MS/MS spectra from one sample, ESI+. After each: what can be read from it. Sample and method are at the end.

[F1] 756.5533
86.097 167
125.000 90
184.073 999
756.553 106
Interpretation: Assigned ions: 184.073 C5H15NO4P+, 125.000 C2H6O4P+, 86.097 C5H12N+. [M+H]+ of PC 34:3, C42H78NO8P (rule-based lipid annotation). RT = 12.4 min

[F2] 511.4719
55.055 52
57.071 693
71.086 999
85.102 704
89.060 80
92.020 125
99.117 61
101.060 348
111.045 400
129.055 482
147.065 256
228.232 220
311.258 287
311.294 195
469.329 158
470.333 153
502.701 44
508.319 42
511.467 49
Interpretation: The ion is C32H63O4+. RT = 12.5 min

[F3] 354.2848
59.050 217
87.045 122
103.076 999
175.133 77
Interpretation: Likely formula C17H36O6 ([M+NH4]+, ion C17H40NO6+). RT = 12.4 min.
Candidates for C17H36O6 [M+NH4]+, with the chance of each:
CCCCOCCOCCOCOCCOCCOCCCC: 42%
none of these: 58%

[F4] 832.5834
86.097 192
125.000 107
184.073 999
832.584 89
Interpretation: Assigned ions: 184.073 C5H15NO4P+, 125.000 C2H6O4P+, 86.097 C5H12N+. [M+H]+ of PC 40:7, C48H82NO8P (rule-based lipid annotation). RT = 12.3 min

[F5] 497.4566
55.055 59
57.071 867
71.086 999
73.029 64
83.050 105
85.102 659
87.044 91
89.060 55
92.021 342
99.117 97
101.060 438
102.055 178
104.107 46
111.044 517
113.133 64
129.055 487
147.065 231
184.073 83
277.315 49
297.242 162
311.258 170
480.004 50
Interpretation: The ion is C31H61O4+. RT = 12.4 min

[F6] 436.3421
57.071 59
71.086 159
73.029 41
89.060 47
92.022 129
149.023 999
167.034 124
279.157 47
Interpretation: Peaks explained: 167.034 C8H7O4+, 149.023 C8H5O3+, 73.029 C3H5O2+, 71.086 C5H11+, 57.071 C4H9+. Likely formula C26H42O4 ([M+NH4]+, ion C26H46NO4+). RT = 12.6 min.
Candidates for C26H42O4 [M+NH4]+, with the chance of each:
Dinonyl phthalate, CCCCCCCCCOC(=O)c1ccccc1C(=O)OCCCCCCCCC: 11%
Octyl decyl phthalate, CCCCCCCCCCOC(=O)c1ccccc1C(=O)OCCCCCCCC: 5%
1-O-heptyl 2-O-undecyl benzene-1,2-dicarboxylate, CCCCCCCCCCCOC(=O)c1ccccc1C(=O)OCCCCCCC: 4%
bis(2-ethylheptyl) benzene-1,2-dicarboxylate, CCCCCC(CC)COC(=O)c1ccccc1C(=O)OCC(CC)CCCCC: 3%
none of these: 77%

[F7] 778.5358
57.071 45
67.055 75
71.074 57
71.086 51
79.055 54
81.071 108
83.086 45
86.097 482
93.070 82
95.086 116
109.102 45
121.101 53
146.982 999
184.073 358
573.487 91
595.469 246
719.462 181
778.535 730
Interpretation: Likely formula C42H78NO8P ([M+Na]+, ion C42H78NNaO8P+). RT = 12.6 min

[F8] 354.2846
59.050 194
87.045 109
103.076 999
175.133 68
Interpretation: Likely formula C17H36O6 ([M+NH4]+, ion C17H40NO6+). RT = 12.3 min.
Candidates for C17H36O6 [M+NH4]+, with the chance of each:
CCCCOCCOCCOCOCCOCCOCCCC: 42%
none of these: 58%

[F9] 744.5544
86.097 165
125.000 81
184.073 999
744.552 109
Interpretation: Assigned ions: 184.073 C5H15NO4P+, 125.000 C2H6O4P+, 86.097 C5H12N+. The ion is C41H79NO8P+. RT = 12.4 min

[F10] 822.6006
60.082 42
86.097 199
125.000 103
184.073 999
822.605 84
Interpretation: The ion is C47H85NO8P+. Class: Glycerophospholipids. RT = 12.6 min

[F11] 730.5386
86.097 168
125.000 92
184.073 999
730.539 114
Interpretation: PC 32:2, C40H76NO8P, [M+H]+; phosphatidylcholine by its class-specific fragments. RT = 12.4 min

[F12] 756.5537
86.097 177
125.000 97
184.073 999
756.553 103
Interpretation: Fragments: 184.073 C5H15NO4P+, 125.000 C2H6O4P+, 86.097 C5H12N+. Fragments are those of a phosphatidylcholine. Mass fits PC 34:3, C42H78NO8P, as [M+H]+. RT = 12.5 min

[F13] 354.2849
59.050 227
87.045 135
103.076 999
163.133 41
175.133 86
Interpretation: Likely formula C17H36O6 ([M+NH4]+, ion C17H40NO6+). RT = 12.6 min.
Candidates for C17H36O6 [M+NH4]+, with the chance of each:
CCCCOCCOCCOCOCCOCCOCCCC: 42%
none of these: 58%

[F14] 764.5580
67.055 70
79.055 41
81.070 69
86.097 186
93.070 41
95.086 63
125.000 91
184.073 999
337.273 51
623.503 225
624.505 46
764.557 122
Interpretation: Lipid: PC O-36:6 (C44H78NO7P, [M+H]+). RT = 12.5 min

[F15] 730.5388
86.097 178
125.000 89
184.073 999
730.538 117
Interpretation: Fragments are those of a phosphatidylcholine. Mass fits PC 32:2, C40H76NO8P, as [M+H]+. RT = 12.3 min

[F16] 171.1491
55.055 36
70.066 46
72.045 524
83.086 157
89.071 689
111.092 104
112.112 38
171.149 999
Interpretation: Main product ions: 111.092 C6H11N2+, 89.071 C3H9N2O+, 83.086 C6H11+, 72.045 C3H6NO+. Likely formula C9H18N2O ([M+H]+, ion C9H19N2O+). RT = 12.4 min.
Candidates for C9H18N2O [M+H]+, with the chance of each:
3-Cyclohexyl-1,1-dimethylurea, CN(C)C(=O)NC1CCCCC1: 28%
none of these: 72%

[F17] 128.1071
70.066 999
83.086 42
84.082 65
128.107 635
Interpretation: The ion is C7H14NO+. RT = 12.6 min

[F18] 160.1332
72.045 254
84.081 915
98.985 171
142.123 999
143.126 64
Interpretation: The ion is C8H18NO2+. RT = 12.5 min

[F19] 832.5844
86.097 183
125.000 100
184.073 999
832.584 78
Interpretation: Assigned ions: 184.073 C5H15NO4P+, 125.000 C2H6O4P+, 86.097 C5H12N+. phosphatidylcholine; PC 40:7; C48H82NO8P; [M+H]+. RT = 12.5 min

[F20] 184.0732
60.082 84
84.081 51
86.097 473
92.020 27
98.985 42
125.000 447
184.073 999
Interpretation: Fragments: 125.000 C2H6O4P+, 98.985 H4O4P+, 86.097 C5H12N+, 84.081 C5H10N+, 60.082 C3H10N+. The ion is C5H15NO4P+. May be an in-source fragment. RT = 12.3 min

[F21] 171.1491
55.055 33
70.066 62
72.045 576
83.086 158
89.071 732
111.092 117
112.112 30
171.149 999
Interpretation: Likely formula C9H18N2O ([M+H]+, ion C9H19N2O+). RT = 12.6 min.
Candidates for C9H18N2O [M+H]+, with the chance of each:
3-Cyclohexyl-1,1-dimethylurea, CN(C)C(=O)NC1CCCCC1: 28%
none of these: 72%

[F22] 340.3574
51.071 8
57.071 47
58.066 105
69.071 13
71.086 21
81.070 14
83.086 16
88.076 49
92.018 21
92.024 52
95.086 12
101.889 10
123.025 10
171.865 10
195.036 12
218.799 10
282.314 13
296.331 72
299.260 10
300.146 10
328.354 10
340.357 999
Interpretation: The ion is C22H46NO+. RT = 12.6 min

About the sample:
Species: Homo sapiens
Instrument: Q-Exactive MS
Study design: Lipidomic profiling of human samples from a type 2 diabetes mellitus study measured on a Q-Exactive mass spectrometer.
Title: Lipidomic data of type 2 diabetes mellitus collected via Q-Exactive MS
